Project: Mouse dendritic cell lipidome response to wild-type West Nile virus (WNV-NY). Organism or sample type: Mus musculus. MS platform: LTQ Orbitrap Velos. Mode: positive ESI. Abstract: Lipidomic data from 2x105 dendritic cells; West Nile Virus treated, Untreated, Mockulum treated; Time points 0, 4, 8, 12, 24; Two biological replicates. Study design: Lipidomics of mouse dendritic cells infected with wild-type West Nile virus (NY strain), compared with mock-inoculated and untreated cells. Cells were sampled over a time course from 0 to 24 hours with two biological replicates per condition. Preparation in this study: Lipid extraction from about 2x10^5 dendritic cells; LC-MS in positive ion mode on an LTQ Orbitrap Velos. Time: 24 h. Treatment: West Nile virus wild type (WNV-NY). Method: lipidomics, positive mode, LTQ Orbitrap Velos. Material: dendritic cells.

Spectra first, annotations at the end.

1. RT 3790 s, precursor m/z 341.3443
93.0707 <5> C7H9+
95.0864 <19> C7H11+
97.0657 <10> C6H9O+
97.1020 <25> C7H13+
101.0606 <10> C5H9O2+
103.0763 <45> C5H11O2+
107.0865 <8> C8H11+
109.1021 <12> C8H13+
111.0814 <9> C7H11O+
111.1179 <9> C8H15+
115.0763 <7> C6H11O2+
117.0919 <17> C6H13O2+
121.1021 <14> C9H13+
123.1179 <7> C9H15+
125.0971 <14> C8H13O+
131.1078 <9> C7H15O2+
135.1179 <15> C10H15+
139.1129 <17> C9H15O+
145.1236 <8> C8H17O2+
149.1337 <14> C11H17+
153.1286 <12> C10H17O+
159.1395 <7> C9H19O2+
163.1496 <10> C12H19+
167.1444 <8> C11H19O+
173.1550 <8> C10H21O2+
177.1652 <7> C13H21+
181.1603 <6> C12H21O+
187.1709 <10> C11H23O2+
201.1866 <9> C12H25O2+
215.2024 <11> C13H27O2+
229.2180 <11> C14H29O2+
243.2339 <11> C15H31O2+ (loss of C7H14)
257.2496 <9> C16H33O2+ (loss of C6H12)
271.2652 <9> C17H35O2+ (loss of C5H10)
285.2818 <5> C18H37O2+ (loss of C4H8)
341.3438 <100> precursor
2. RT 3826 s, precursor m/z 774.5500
91.0550 <7> C7H7+
93.0707 <8> C7H9+
95.0863 <6> C7H11+
105.0707 <5> C8H9+
107.0864 <5> C8H11+
109.1020 <3>
117.0708 <4>
119.0865 <7> C9H11+
121.1020 <4> C9H13+
131.0865 <6> C10H11+
133.1022 <5> C10H13+
145.1023 <4>
147.1178 <3>
159.1178 <3>
161.1338 <2>
171.1503 <2>
184.0747 <46> C5H15NO4P+
292.3021 <12> C20H38N+
385.2765 <100> C25H37O3+
390.2798 <21> C20H41NO4P+
3. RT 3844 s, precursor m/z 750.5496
91.0550 <12> C7H7+
93.0707 <14> C7H9+
95.0863 <15> C7H11+
97.0656 <4>
105.0708 <12> C8H9+
107.0864 <12> C8H11+
109.1021 <8> C8H13+
117.0708 <7> C9H9+
119.0865 <19> C9H11+
121.1021 <14> C9H13+
123.1178 <4> C9H15+
129.0557 <11> C6H9O3+
131.0866 <10> C10H11+
133.1022 <14> C10H13+
135.1178 <7> C10H15+
145.1024 <7> C11H13+
147.1179 <9> C11H15+
149.1334 <4>
157.1024 <6> C12H13+
159.1181 <6> C12H15+
161.1337 <7> C12H17+
171.1180 <5> C13H15+
175.1493 <4>
184.0747 <14> C5H15NO4P+
185.0785 <4>
185.1340 <4> C14H17+
186.0795 <4>
203.1810 <18> C15H23+
266.2863 <11> C18H36N+
269.2289 <8> C20H29+
292.3020 <18> C20H38N+
310.3131 <4>
361.2766 <88> C23H37O3+
364.2641 <19> C18H39NO4P+
387.2924 <100> C25H39O3+
390.2800 <28> C20H41NO4P+
4. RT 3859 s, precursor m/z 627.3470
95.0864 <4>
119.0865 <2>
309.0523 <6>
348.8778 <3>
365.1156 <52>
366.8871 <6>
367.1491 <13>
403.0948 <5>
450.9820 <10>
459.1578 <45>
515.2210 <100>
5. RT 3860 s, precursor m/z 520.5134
252.2710 <13> C17H34N+
256.2660 <3>
264.2710 <100> C18H34N+
265.2747 <2>
282.2815 <23> C18H36NO+
520.5144 <2> precursor
6. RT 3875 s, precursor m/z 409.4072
95.0864 <13> C7H11+
97.1021 <10> C7H13+
101.0607 <1>
103.0763 <3> C5H11O2+
109.1022 <10> C8H13+
111.0815 <1>
111.1179 <6> C8H15+
121.1022 <2>
123.1180 <7> C9H15+
125.0971 <2>
125.1336 <3> C9H17+
135.1180 <2>
137.1336 <4> C10H17+
139.1129 <3> C9H15O+
149.1337 <2>
151.1492 <2>
153.1287 <2> C10H17O+
163.1496 <2>
167.1445 <2>
177.1655 <1>
181.1603 <2>
195.1761 <1>
257.2499 <1>
271.2657 <1>
317.3234 <1>
319.3388 <3> C23H43+ (loss of C4H10O2)
335.3342 <2> C23H43O+ (loss of C4H10O)
337.3497 <4> C23H45O+ (loss of C4H8O)
355.3601 <59> C23H47O2+ (loss of C4H6)
356.3625 <2>
409.4076 <100> precursor
7. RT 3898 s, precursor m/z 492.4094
93.0708 <2>
95.0864 <9> C7H11+
97.1019 <9> C7H13+
107.0866 <2>
109.1018 <8> C8H13+
111.1181 <5> C8H15+
114.0919 <3>
121.1021 <6> C9H13+
135.1177 <6> C10H15+
137.1329 <3>
142.1224 <2>
149.1336 <4> C11H17+
151.1502 <3>
156.1398 <2>
163.1494 <3>
177.1642 <2>
191.1803 <3>
228.2339 <100> C14H30NO+
247.2438 <8> C18H31+
264.2714 <8> C18H34N+
265.2547 <7> C18H33O+
282.2808 <14> C18H36NO+
8. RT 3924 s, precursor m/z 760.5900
184.0750 <100> C5H15NO4P+
314.3080 <11> C19H40NO2+
760.5911 <3> precursor
9. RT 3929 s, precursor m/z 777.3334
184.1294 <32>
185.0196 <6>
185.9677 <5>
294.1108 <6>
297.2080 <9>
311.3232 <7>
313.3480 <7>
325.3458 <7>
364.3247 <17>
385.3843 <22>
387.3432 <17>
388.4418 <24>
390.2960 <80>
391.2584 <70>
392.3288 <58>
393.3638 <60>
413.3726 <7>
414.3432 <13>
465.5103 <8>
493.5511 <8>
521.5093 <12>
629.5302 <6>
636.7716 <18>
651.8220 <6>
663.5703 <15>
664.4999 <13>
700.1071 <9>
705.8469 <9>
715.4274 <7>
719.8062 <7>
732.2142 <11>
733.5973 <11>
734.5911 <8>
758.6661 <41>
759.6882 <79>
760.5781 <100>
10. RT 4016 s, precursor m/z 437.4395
95.0864 <12> C7H11+
97.1020 <10> C7H13+
103.0762 <2> C5H11O2+
109.1021 <9> C8H13+
111.0814 <1>
111.1178 <7> C8H15+
115.0763 <1>
121.1021 <2>
123.1178 <7> C9H15+
125.0970 <2> C8H13O+
125.1334 <3> C9H17+
129.0922 <1>
135.1178 <2> C10H15+
137.1335 <3> C10H17+
139.1128 <3> C9H15O+
149.1335 <3> C11H17+
151.1493 <2>
153.1286 <3> C10H17O+
163.1494 <2> C12H19+
167.1443 <2> C11H19O+
177.1652 <1>
181.1601 <1>
195.1754 <1>
209.1920 <1>
229.2177 <1>
243.2336 <1>
271.2650 <1>
299.2969 <1>
345.3536 <1>
347.3706 <2>
363.3645 <2> C25H47O+ (loss of C4H10O)
365.3804 <4> C25H49O+ (loss of C4H8O)
383.3915 <52> C25H51O2+ (loss of C4H6)
437.4390 <100> precursor
11. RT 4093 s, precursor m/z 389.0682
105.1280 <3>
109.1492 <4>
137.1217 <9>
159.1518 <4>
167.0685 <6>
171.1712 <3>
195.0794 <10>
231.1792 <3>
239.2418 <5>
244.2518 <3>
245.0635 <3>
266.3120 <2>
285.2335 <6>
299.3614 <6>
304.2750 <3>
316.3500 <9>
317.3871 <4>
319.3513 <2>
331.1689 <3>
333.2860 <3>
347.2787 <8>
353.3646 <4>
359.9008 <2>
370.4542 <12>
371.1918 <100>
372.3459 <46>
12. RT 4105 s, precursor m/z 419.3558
95.0864 <48> C7H11+
97.0657 <16> C6H9O+
97.1021 <15> C7H13+
100.1275 <9>
107.0501 <100> C7H7O+
107.0861 <9> C8H11+
109.1021 <35> C8H13+
121.1019 <26> C9H13+
123.1177 <14> C9H15+
133.8678 <6>
135.1177 <16> C10H15+
149.0246 <32>
149.1339 <10> C11H17+
155.2048 <6>
163.1475 <7>
167.0783 <7>
310.3114 <6>
13. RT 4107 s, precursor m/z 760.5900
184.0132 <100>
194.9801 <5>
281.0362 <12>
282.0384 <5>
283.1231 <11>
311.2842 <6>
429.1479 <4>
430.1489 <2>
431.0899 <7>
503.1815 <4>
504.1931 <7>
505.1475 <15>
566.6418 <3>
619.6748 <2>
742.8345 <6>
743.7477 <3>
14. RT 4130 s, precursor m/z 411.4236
93.0707 <18> C7H9+
95.0864 <57> C7H11+
97.0657 <29> C6H9O+
97.1020 <66> C7H13+
101.0607 <23> C5H9O2+
103.0762 <100> C5H11O2+
107.0863 <28> C8H11+
109.1021 <41> C8H13+
111.0814 <26> C7H11O+
111.1178 <26> C8H15+
115.0763 <14> C6H11O2+
117.0921 <40> C6H13O2+
121.1021 <42> C9H13+
123.1179 <29> C9H15+
125.0971 <46> C8H13O+
131.1076 <25> C7H15O2+
135.1178 <51> C10H15+
139.1127 <50> C9H15O+
145.1236 <15> C8H17O2+
149.1335 <45> C11H17+
153.1285 <35> C10H17O+
159.1389 <17> C9H19O2+
163.1495 <27> C12H19+
167.1444 <23> C11H19O+
177.1652 <21> C13H21+
181.1598 <14> C12H21O+
187.1707 <22> C11H23O2+
191.1811 <16> C14H23+
201.1863 <18> C12H25O2+
215.2023 <20> C13H27O2+
229.2178 <21> C14H29O2+
243.2342 <16> C15H31O2+
257.2495 <17> C16H33O2+
271.2650 <20> C17H35O2+
285.2818 <17> C18H37O2+
411.4242 <71> precursor
15. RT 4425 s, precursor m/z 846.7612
93.0706 <28> C7H9+
95.0864 <92> C7H11+
97.0656 <7> C6H9O+
97.1020 <45> C7H13+
107.0863 <25> C8H11+
109.1021 <60> C8H13+
111.0813 <40> C7H11O+
111.1177 <15> C8H15+
119.0859 <8> C9H11+
121.1021 <100> C9H13+
123.1178 <44> C9H15+
125.0973 <9> C8H13O+
135.1178 <79> C10H15+
137.1335 <23> C10H17+
139.1134 <10> C9H15O+
149.1336 <35> C11H17+
151.1494 <11> C11H19+
153.1283 <6> C10H17O+
163.1494 <14> C12H19+
219.2123 <26> C16H27+
237.2232 <21> C16H29O+
247.2439 <8> C18H31+
263.2379 <8>
265.2538 <17> C18H33O+
311.2604 <23> C19H35O3+
313.2792 <7>
339.2915 <30> C21H39O3+
358.9948 <47>
359.9947 <19>
374.9884 <9>
547.4756 <26> C35H63O4+
549.4916 <17> C35H65O4+
573.4916 <10> C37H65O4+
575.5087 <55> C37H67O4+
611.2797 <16>
612.2804 <21>
16. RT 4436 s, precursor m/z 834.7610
95.0864 <28> C7H11+
97.1020 <16> C7H13+
107.0865 <4>
109.1022 <19> C8H13+
111.0815 <11> C7H11O+
111.1180 <8> C8H15+
121.1021 <25> C9H13+
123.1179 <16> C9H15+
135.1179 <21> C10H15+
137.1335 <9> C10H17+
149.1337 <9> C11H17+
151.1491 <6> C11H19+
163.1494 <4>
184.0751 <5>
219.2126 <13> C16H27+
225.2234 <4>
233.2284 <5> C17H29+
237.2236 <14> C16H29O+
239.2391 <5> C16H31O+
247.2446 <4> C18H31+
251.2394 <6> C17H31O+
265.2550 <11> C18H33O+
299.2616 <12> C18H35O3+
311.2613 <8> C19H35O3+
313.2765 <11> C19H37O3+
327.2916 <7> C20H39O3+
339.2922 <11> C21H39O3+
535.4769 <61> C34H63O4+
537.4915 <13> C34H65O4+
547.4756 <12> C35H63O4+
549.4930 <35> C35H65O4+
561.4926 <34> C36H65O4+
563.5078 <100> C36H67O4+
575.5085 <37> C37H67O4+
577.5243 <15> C37H69O4+
589.5222 <12> C38H69O4+
17. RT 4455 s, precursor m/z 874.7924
549.5786 <3>
551.5754 <2>
573.5576 <3>
575.5078 <100> C37H67O4+
576.5626 <2>
577.5430 <43>
589.6124 <3>
601.5592 <55> C40H73O3+
603.5802 <50>
839.8463 <7>
857.7612 <47>
18. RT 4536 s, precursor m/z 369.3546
95.0864 <5> C7H11+
97.1020 <2> C7H13+
107.0864 <2> C8H11+
109.1021 <7> C8H13+
111.1177 <2> C8H15+
121.1021 <3> C9H13+
123.1178 <4> C9H15+
133.1022 <2> C10H13+
135.1179 <10> C10H15+
137.1336 <2> C10H17+
147.1179 <12> C11H15+
149.1336 <5> C11H17+
151.1493 <1> C11H19+
161.1338 <13> C12H17+
163.1495 <3> C12H19+
175.1495 <5> C13H19+
177.1651 <2> C13H21+
179.1808 <2> C13H23+
189.1653 <4> C14H21+
193.1966 <1> C14H25+
201.1653 <2> C15H21+
203.1810 <4> C15H23+
205.1966 <2> C15H25+
215.1811 <5> C16H23+
217.1970 <2> C16H25+
219.2123 <2> C16H27+
229.1967 <3> C17H25+
233.2283 <4> C17H29+
243.2126 <5> C18H27+
245.2288 <2> C18H29+
247.2438 <3> C18H31+
257.2284 <4> C19H29+
259.2440 <5> C19H31+
273.2600 <3> C20H33+ (loss of C7H12)
287.2756 <4> C21H35+ (loss of C6H10)
369.3543 <100> precursor
19. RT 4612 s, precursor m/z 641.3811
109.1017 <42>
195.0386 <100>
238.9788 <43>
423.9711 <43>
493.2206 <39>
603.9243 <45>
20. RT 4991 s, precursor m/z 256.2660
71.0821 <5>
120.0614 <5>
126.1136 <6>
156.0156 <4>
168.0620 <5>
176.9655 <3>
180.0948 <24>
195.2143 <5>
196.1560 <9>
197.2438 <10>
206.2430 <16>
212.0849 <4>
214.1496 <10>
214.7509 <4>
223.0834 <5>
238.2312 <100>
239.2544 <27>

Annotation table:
1 (341.3443): Ion formula C22H45O2+; adduct and structure open.
2 (774.5500): Ion formula C45H77NO7P+; adduct and structure open. Estimated probability 1.00.
3 (750.5496): Ion formula C43H77NO7P+; adduct and structure open. Estimated probability 1.00.
4 (627.3470): Unknown.
5 (520.5134): Lipid: Cer 18:1;O2/16:0 (C34H67NO3, [M+H-H2O]+).
6 (409.4072): Tentative composition C27H53O2+. Another ion of the same compound would help confirm this.
7 (492.4094): Level 4: C30H53NO4 | [M+H]+.
8 (760.5900): C42H83NO8P+; most likely C42H82NO8P as [M+H]+. No structure assigned. Estimated probability 0.95.
9 (777.3334): Not annotated.
10 (437.4395): Formula only (level 4): ion C29H57O2+; adduct uncertain.
11 (389.0682): No confident match or formula.
12 (419.3558): Ion formula C27H47O3+; adduct and structure open.
13 (760.5900): No confident match or formula.
14 (411.4236): C27H55O2+; most likely C27H54O2 as [M+H]+. No structure assigned. Likely class: Fatty Acyls.
Candidates for C27H54O2 [M+H]+, with the chance of each: 0.33 Methyl hexacosanoate, CCCCCCCCCCCCCCCCCCCCCCCCCC(=O)OC | 0.03 3-methylbutyl docosanoate, CCCCCCCCCCCCCCCCCCCCCC(=O)OCCC(C)C | 0.64 none of these
15 (846.7612): Lipid: TG 50:3 (C53H96O6, [M+NH4]+).
16 (834.7610): Lipid: TG 49:2 (C52H96O6, [M+NH4]+).
17 (874.7924): Tentative composition C55H104NO6+.
18 (369.3546): Ion formula C27H45+; adduct and structure open.
19 (641.3811): No annotation.
20 (256.2660): Ion formula C16H34NO+; adduct and structure open.
